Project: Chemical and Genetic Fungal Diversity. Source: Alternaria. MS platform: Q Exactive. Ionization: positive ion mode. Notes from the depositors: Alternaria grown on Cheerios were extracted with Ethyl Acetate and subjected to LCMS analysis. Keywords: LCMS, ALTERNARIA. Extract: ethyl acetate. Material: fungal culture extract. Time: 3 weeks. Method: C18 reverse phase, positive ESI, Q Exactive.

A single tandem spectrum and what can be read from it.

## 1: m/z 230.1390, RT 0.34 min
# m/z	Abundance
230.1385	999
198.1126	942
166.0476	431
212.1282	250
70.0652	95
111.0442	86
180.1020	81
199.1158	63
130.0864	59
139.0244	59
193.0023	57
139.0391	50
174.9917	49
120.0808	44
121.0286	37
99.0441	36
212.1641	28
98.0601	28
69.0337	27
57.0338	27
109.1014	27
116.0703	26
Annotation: Ion formula C11H20NO4+; adduct and structure open. Estimated probability 0.97.
Fragment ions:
70.0652: C4H8N+
111.0442: C6H7O2+
120.0808: C8H10N+
130.0864: C6H12NO2+
180.1020: C10H14NO2+
198.1126: C10H16NO3+
212.1282: C11H18NO3+
230.1385: precursor
